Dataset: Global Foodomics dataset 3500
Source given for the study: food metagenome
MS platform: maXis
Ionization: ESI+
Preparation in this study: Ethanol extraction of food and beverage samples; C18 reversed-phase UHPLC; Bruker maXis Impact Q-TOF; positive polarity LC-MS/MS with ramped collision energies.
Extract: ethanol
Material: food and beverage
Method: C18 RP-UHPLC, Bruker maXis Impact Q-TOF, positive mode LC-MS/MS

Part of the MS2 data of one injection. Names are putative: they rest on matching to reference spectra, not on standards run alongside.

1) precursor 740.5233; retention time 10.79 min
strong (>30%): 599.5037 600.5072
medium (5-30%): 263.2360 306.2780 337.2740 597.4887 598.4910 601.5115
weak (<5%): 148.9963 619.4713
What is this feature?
PE 36:4, C41H74NO8P, [M+H]+; phosphatidylethanolamine by its class-specific fragments. Sum composition; the individual chains are not resolved.

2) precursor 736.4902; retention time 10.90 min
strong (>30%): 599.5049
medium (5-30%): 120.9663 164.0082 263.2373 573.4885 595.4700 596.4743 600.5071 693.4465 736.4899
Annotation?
C39H72NNaO8P+; most likely C39H72NO8P as [M+Na]+. No structure assigned. Confidence 0.97.

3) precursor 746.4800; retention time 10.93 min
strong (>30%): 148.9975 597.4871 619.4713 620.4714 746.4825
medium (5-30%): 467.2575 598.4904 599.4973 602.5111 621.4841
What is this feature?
Not annotated.

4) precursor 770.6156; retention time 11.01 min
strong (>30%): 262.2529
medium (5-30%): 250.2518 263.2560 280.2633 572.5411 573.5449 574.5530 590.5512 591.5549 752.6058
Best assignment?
Lipid HexCer 38:2;O3 (C44H83NO9, [M+H]+); chains and positions are not fixed. Confidence 0.99.

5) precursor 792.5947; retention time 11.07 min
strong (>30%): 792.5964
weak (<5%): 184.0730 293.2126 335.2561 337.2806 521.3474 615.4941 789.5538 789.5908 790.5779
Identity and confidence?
Lipid: PC O-38:6 (C46H82NO7P, [M+H]+).

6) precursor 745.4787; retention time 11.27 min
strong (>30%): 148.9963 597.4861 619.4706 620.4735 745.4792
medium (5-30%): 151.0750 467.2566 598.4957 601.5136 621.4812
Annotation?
C41H71NaO8P+; most likely C41H71O8P as [M+Na]+. No structure assigned. Confidence 0.93.
Ranked candidates for C41H71O8P [M+Na]+: CCC=CCC=CCC=CCCCCCCCC(=O)OC(COC(=O)CCCCCCCC=CCC=CCCCCC)COP(=O)(O)OCC 30% | something else 70%

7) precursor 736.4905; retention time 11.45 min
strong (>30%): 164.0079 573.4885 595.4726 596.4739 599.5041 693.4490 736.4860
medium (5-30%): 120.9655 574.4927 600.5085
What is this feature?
C39H72NNaO8P+; most likely C39H72NO8P as [M+Na]+. No structure assigned. Confidence 0.98.

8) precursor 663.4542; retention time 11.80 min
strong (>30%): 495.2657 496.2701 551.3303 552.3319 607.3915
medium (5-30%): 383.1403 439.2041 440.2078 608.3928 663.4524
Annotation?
Level 2: Tris(2,4-di-tert-butylphenyl)phosphate | C42H63O4P | [M+H]+ | CC(C)(C)c1cc(C(C)(C)C)ccc1OP(=O)(Oc1ccc(C(C)(C)C)cc1C(C)(C)C)Oc1ccc(C(C)(C)C)cc1C(C)(C)C
